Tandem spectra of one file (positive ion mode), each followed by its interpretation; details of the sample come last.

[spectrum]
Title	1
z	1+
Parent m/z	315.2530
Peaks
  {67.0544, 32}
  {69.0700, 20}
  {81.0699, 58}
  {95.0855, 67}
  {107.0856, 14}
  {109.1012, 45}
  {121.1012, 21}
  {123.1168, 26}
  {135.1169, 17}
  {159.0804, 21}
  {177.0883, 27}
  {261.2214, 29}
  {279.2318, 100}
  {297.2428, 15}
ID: Likely formula C18H34O4 ([M+H]+, ion C18H35O4+). Observed at 4.6 min.
Assigned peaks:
- m/z 67.0544 C5H7+
- m/z 69.0700 C5H9+
- m/z 81.0699 C6H9+
- m/z 95.0855 C7H11+
- m/z 107.0856 C8H11+
- m/z 109.1012 C8H13+
- m/z 121.1012 C9H13+
- m/z 123.1168 C9H15+
- m/z 135.1169 C10H15+
- m/z 261.2214 C18H29O+ (3 H2O lost)
- m/z 279.2318 C18H31O2+ (2 H2O lost)
- m/z 297.2428 C18H33O3+ (H2O lost)
Structure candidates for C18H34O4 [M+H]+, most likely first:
- 18-hydroxy-(9,10)-epoxy-octadecanoate, O=C(O)CCCCCCCC1OC1CCCCCCCCO, p=10%
- something else, p=90%

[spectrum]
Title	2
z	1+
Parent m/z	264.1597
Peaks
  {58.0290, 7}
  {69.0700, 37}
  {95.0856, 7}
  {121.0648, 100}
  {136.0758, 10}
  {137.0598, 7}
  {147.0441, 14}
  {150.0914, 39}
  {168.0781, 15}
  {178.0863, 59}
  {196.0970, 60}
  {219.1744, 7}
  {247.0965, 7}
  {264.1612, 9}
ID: Likely formula C15H21NO3 ([M+H]+, ion C15H22NO3+). Observed at 4.6 min.
Assigned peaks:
- m/z 58.0290 C2H4NO+
- m/z 69.0700 C5H9+
- m/z 95.0856 C7H11+
- m/z 121.0648 C8H9O+
- m/z 136.0758 C8H10NO+
- m/z 137.0598 C8H9O2+
- m/z 147.0441 C9H7O2+
- m/z 150.0914 C9H12NO+
- m/z 168.0781 C9H12O3+•
- m/z 178.0863 C10H12NO2+ (C5H10O lost)
- m/z 196.0970 C10H14NO3+ (C5H8 lost)
- m/z 264.1612 precursor
Structure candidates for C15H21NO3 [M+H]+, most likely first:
- CNC(=O)C(O)Cc1ccc(OCC=C(C)C)cc1 (in silico), p=19%
- something else, p=81%

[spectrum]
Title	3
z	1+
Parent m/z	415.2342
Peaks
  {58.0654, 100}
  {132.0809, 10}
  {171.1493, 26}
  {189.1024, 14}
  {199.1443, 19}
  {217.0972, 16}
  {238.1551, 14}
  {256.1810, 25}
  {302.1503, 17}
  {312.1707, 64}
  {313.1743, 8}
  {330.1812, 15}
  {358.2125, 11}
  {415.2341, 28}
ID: Neutral formula C22H30N4O4 ([M+H]+); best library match Tentoxin, SMILES CC(C)CC1NC(=O)C(C)N(C)C(=O)CNC(=O)C(=Cc2ccccc2)N(C)C1=O. Isomers are not excluded. Class: Carboxylic acids and derivatives. Observed at 4.6 min.
Assigned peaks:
- m/z 58.0654 C3H8N+
- m/z 132.0809 C9H10N+
- m/z 171.1493 C9H19N2O+
- m/z 189.1024 C11H13N2O+
- m/z 199.1443 C10H19N2O2+
- m/z 217.0972 C12H13N2O2+
- m/z 238.1551 C12H20N3O2+
- m/z 256.1810 C16H22N3+
- m/z 302.1503 C16H20N3O3+
- m/z 312.1707 C18H22N3O2+
- m/z 330.1812 C18H24N3O3+ (C4H7NO lost)
- m/z 358.2125 C20H28N3O3+ (C2H3NO lost)
- m/z 415.2341 precursor

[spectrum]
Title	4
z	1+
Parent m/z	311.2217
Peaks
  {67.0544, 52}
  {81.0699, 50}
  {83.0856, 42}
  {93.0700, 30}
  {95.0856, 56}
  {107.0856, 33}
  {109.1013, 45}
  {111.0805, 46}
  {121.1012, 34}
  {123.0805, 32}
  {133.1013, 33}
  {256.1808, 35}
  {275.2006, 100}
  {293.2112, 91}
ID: Ion formula C18H31O4+; adduct and structure open. Likely class: Fatty Acyls. Observed at 4.6 min.
Assigned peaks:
- m/z 67.0544 C5H7+
- m/z 81.0699 C6H9+
- m/z 83.0856 C6H11+
- m/z 93.0700 C7H9+
- m/z 95.0856 C7H11+
- m/z 107.0856 C8H11+
- m/z 109.1013 C8H13+
- m/z 111.0805 C7H11O+
- m/z 121.1012 C9H13+
- m/z 123.0805 C8H11O+
- m/z 133.1013 C10H13+
- m/z 275.2006 C18H27O2+ (2 H2O lost)
- m/z 293.2112 C18H29O3+ (H2O lost)

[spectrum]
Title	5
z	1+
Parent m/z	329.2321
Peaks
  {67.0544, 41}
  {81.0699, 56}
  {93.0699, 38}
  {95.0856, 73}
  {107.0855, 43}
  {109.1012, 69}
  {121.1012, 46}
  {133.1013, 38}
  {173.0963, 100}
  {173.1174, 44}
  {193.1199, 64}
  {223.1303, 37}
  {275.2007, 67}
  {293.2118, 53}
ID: Ion formula C18H33O5+; adduct and structure open. Observed at 4.6 min.
Assigned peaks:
- m/z 67.0544 C5H7+
- m/z 81.0699 C6H9+
- m/z 93.0699 C7H9+
- m/z 95.0856 C7H11+
- m/z 107.0855 C8H11+
- m/z 109.1012 C8H13+
- m/z 121.1012 C9H13+
- m/z 133.1013 C10H13+
- m/z 173.0963 C12H13O+
- m/z 173.1174 C9H17O3+
- m/z 275.2007 C18H27O2+ (3 H2O lost)
- m/z 293.2118 C18H29O3+ (2 H2O lost)

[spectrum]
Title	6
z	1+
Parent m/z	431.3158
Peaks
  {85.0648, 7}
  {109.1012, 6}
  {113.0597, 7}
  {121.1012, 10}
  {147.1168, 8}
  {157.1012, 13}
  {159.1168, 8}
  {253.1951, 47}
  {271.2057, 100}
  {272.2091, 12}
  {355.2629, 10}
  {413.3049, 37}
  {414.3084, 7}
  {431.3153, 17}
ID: Ion formula C27H43O4+; adduct and structure open. Observed at 4.6 min.
Assigned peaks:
- m/z 85.0648 C5H9O+
- m/z 109.1012 C8H13+
- m/z 113.0597 C6H9O2+
- m/z 121.1012 C9H13+
- m/z 147.1168 C11H15+
- m/z 157.1012 C12H13+
- m/z 159.1168 C12H15+
- m/z 253.1951 C19H25+
- m/z 271.2057 C19H27O+
- m/z 355.2629 C24H35O2+ (C3H8O2 lost)
- m/z 413.3049 C27H41O3+ (H2O lost)
- m/z 431.3153 precursor

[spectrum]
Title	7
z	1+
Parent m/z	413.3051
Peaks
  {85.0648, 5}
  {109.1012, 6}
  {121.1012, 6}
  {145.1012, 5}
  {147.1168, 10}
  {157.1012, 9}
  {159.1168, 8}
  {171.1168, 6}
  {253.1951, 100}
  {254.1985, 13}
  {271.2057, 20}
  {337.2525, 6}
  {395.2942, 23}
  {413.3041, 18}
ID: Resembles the [M+H-H2O]+ spectrum of diosgenin (CC1CCC2(OC1)OC1CC3C4CC=C5CC(O)CCC5(C)C4CCC3(C)C1C2C, m/z 397.3101); the precursor differs by +O. Ion formula C27H41O3+. The link is tentative. Possibly an in-source product of scan 6. Observed at 4.6 min.
Assigned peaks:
- m/z 109.1012 C8H13+
- m/z 121.1012 C9H13+
- m/z 145.1012 C11H13+
- m/z 147.1168 C11H15+
- m/z 157.1012 C12H13+
- m/z 159.1168 C12H15+
- m/z 171.1168 C13H15+
- m/z 253.1951 C19H25+
- m/z 271.2057 C19H27O+
- m/z 395.2942 C27H39O2+ (H2O lost)
- m/z 413.3041 precursor

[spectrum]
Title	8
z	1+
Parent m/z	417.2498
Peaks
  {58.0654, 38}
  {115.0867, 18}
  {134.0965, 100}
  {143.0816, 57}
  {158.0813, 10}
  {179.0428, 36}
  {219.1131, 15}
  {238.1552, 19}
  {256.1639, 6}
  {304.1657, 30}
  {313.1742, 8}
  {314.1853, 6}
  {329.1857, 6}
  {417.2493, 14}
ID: Likely formula C22H32N4O4 ([M+H]+, ion C22H33N4O4+). Likely class: Carboxylic acids and derivatives. Observed at 4.6 min.
Assigned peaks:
- m/z 58.0654 C3H8N+
- m/z 115.0867 C5H11N2O+
- m/z 134.0965 C9H12N+
- m/z 143.0816 C6H11N2O2+
- m/z 158.0813 C7H12NO3+
- m/z 219.1131 C12H15N2O2+
- m/z 238.1552 C12H20N3O2+
- m/z 304.1657 C16H22N3O3+
- m/z 329.1857 C19H25N2O3+ (C3H8N2O lost)
- m/z 417.2493 precursor
Structure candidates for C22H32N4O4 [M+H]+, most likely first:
- CC(C)CC1N=C(O)C(C)N(C)C(=O)CN=C(O)C(Cc2ccccc2)N(C)C1=O, p=14%
- CC(C)CC1NC(=O)C(Cc2ccccc2)N(C)C(=O)CNC(=O)C(C)N(C)C1=O (in silico), p=3%
- something else, p=83%

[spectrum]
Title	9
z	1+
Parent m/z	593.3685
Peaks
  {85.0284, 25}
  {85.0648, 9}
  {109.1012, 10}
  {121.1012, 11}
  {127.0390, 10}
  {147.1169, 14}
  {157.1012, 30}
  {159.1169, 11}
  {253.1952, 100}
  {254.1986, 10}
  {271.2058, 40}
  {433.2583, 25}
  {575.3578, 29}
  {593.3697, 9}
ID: Ion formula C33H53O9+; adduct and structure open. Likely class: Steroids and steroid derivatives. Observed at 4.6 min.
Assigned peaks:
- m/z 85.0284 C4H5O2+
- m/z 85.0648 C5H9O+
- m/z 109.1012 C8H13+
- m/z 121.1012 C9H13+
- m/z 127.0390 C6H7O3+
- m/z 147.1169 C11H15+
- m/z 157.1012 C12H13+
- m/z 159.1169 C12H15+
- m/z 253.1952 C19H25+
- m/z 271.2058 C19H27O+
- m/z 433.2583 C25H37O6+
- m/z 575.3578 C33H51O8+ (H2O lost)
- m/z 593.3697 precursor

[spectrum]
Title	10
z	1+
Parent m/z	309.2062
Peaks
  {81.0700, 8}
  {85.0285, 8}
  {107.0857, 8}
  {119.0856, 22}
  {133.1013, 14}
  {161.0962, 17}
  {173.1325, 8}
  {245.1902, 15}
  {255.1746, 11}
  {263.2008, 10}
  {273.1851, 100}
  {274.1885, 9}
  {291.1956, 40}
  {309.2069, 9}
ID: Ion formula C18H29O4+; adduct and structure open. Observed at 4.6 min.
Assigned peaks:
- m/z 81.0700 C6H9+
- m/z 85.0285 C4H5O2+
- m/z 107.0857 C8H11+
- m/z 119.0856 C9H11+
- m/z 133.1013 C10H13+
- m/z 161.0962 C11H13O+
- m/z 173.1325 C13H17+
- m/z 245.1902 C17H25O+ (CH2O2 + H2O lost)
- m/z 255.1746 C18H23O+ (3 H2O lost)
- m/z 263.2008 C17H27O2+ (CH2O2 lost)
- m/z 273.1851 C18H25O2+ (2 H2O lost)
- m/z 291.1956 C18H27O3+ (H2O lost)
- m/z 309.2069 precursor

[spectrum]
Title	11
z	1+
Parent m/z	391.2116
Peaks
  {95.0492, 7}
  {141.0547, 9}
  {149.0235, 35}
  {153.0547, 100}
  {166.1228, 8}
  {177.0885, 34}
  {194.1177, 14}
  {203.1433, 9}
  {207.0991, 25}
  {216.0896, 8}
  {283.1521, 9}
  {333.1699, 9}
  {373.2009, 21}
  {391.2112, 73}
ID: Likely formula C22H30O6 ([M+H]+, ion C22H31O6+). Observed at 4.7 min.
Assigned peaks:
- m/z 95.0492 C6H7O+
- m/z 141.0547 C7H9O3+
- m/z 149.0235 C8H5O3+
- m/z 153.0547 C8H9O3+
- m/z 203.1433 C14H19O+
- m/z 333.1699 C19H25O5+ (C3H6O lost)
- m/z 373.2009 C22H29O5+ (H2O lost)
- m/z 391.2112 precursor

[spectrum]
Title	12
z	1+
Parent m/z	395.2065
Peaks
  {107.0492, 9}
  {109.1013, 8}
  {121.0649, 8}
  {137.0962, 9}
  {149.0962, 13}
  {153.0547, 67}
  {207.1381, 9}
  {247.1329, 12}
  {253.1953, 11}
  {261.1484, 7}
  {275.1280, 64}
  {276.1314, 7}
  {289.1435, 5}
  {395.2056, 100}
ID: Likely formula C21H30O7 ([M+H]+, ion C21H31O7+). Observed at 4.7 min.
Assigned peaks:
- m/z 107.0492 C7H7O+
- m/z 109.1013 C8H13+
- m/z 121.0649 C8H9O+
- m/z 137.0962 C9H13O+
- m/z 149.0962 C10H13O+
- m/z 153.0547 C8H9O3+
- m/z 207.1381 C13H19O2+
- m/z 247.1329 C15H19O3+
- m/z 253.1953 C19H25+
- m/z 261.1484 C16H21O3+
- m/z 275.1280 C16H19O4+
- m/z 289.1435 C17H21O4+
- m/z 395.2056 precursor
Structure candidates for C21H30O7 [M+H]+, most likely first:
- Emerone C, Cc1oc(=O)c2c(c1C)OC1(C)C(C2)C(C)C(C)(O)OC1C(O)C(=O)C(C)C, p=38%
- something else, p=62%

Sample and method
Study organism: Alternaria
Instrument: Q Exactive
Study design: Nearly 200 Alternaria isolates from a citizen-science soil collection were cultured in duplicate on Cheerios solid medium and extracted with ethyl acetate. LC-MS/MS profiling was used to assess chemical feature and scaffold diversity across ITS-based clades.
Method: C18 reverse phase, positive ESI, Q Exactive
Extract: ethyl acetate
Time: 3 weeks
Material: fungal culture extract
Dataset: Chemical and Genetic Fungal Diversity
Keywords: LCMS, ALTERNARIA
